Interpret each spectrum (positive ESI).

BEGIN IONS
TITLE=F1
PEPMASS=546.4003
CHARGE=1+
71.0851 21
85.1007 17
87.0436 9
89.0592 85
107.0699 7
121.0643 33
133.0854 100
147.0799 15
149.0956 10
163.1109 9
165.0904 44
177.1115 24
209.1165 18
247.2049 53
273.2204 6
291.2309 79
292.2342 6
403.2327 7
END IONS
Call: Main product ions: 291.2309 C19H31O2+, 247.2049 C17H27O+, 165.0904 C10H13O2+, 121.0643 C8H9O+. The ion is C29H56NO8+. Class: Benzene and substituted derivatives. It comes off at 9.9 min.

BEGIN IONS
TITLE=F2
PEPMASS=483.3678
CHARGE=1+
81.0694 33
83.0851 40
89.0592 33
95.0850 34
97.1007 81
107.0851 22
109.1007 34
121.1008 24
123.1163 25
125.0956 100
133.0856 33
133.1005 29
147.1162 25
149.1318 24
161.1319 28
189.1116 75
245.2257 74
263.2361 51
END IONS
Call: Peaks explained: 263.2361 C18H31O+, 245.2257 C18H29+, 189.1116 C9H17O4+, 125.0956 C8H13O+, 97.1007 C7H13+, 83.0851 C6H11+. Tentative composition C28H51O6+. It comes off at 10.3 min.

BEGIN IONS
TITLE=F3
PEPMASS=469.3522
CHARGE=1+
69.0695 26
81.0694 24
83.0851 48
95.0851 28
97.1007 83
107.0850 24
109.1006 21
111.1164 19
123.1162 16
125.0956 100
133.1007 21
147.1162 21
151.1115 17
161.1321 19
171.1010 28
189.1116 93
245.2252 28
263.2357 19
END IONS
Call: Tentative composition C27H49O6+. This ion alone may not settle the call. It comes off at 9.7 min.

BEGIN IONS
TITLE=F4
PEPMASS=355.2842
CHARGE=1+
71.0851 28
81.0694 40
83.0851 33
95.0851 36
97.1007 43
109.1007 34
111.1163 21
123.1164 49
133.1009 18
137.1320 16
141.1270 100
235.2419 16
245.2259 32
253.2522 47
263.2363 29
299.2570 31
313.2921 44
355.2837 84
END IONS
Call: Assigned ions: 253.2522 C17H33O+, 141.1270 C9H17O+, 123.1164 C9H15+. The ion is C21H39O4+. It comes off at 9.7 min.

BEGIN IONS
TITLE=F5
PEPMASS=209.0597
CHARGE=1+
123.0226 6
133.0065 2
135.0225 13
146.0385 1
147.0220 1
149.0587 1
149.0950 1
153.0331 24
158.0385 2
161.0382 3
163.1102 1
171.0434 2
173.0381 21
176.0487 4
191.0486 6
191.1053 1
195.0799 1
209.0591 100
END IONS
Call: Formula only (level 4): ion C14H9O2+; adduct uncertain. It comes off at 14.8 min.

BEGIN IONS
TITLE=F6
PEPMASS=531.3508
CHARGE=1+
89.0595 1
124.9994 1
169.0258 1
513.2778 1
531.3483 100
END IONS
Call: C26H52NaO9+; most likely C26H52O9 as [M+Na]+. No structure assigned. This ion alone may not settle the call. It comes off at 9.8 min.

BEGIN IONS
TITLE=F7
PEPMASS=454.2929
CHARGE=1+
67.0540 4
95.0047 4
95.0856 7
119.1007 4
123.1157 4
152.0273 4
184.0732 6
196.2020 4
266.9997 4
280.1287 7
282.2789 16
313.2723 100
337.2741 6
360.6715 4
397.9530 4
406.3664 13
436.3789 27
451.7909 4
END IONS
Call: Main product ions: 313.2723 C19H37O3+, 282.2789 C18H36NO+, 280.1287 C11H23NO5P+, 184.0732 C5H15NO4P+, 95.0856 C7H11+. The ion is C21H45NO7P+. Class: Glycerophospholipids. It comes off at 9.3 min.

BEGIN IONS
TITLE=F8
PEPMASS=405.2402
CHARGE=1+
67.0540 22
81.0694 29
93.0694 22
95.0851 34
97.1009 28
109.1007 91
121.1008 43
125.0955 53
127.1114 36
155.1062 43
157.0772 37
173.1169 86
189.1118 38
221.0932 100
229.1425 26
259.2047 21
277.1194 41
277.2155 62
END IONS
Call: The ion is C25H34NaO3+. This ion alone may not settle the call. It comes off at 9.2 min.

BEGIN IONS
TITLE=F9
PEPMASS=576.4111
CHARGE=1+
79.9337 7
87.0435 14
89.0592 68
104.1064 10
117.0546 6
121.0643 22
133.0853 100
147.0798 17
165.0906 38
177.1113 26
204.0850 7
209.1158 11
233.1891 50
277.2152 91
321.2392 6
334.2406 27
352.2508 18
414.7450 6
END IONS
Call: Fragment formulas: 277.2152 C18H29O2+, 133.0853 C6H13O3+, 89.0592 C4H9O2+. C30H58NO9+; most likely C30H54O9 as [M+NH4]+. No structure assigned. It comes off at 9.5 min.
Ranked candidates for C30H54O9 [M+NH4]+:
  Anapoe-X-114, CC(C)(C)CC(C)(C)c1ccc(OCCOCCOCCOCCOCCOCCOCCOCCO)cc1 0.53
  CCCCCCCCc1ccc(OCCOCCOCCOCCOCCOCCOCCOCCO)cc1 0.11
  other 0.36

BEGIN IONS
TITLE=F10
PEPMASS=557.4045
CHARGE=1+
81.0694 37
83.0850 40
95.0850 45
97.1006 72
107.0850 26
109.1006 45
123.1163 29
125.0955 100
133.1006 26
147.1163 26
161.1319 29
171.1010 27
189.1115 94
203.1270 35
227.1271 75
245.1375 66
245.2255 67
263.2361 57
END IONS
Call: Main product ions: 245.2255 C18H29+, 245.1375 C12H21O5+, 227.1271 C12H19O4+, 189.1115 C9H17O4+, 125.0955 C8H13O+, 97.1006 C7H13+. C31H57O8+; most likely C31H56O8 as [M+H]+. No structure assigned. It comes off at 10.0 min.

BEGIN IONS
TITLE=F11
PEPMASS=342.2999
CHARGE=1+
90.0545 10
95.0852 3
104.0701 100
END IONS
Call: Fragments: 104.0701 C4H10NO2+, 90.0545 C3H8NO2+. C20H40NO3+; most likely C20H39NO3 as [M+H]+. No structure assigned. Class: Carboxylic acids and derivatives. It comes off at 10.7 min.

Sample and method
Source given for the study: environmental samples
Mass spectrometer: LTQ Orbitrap Elite
Material: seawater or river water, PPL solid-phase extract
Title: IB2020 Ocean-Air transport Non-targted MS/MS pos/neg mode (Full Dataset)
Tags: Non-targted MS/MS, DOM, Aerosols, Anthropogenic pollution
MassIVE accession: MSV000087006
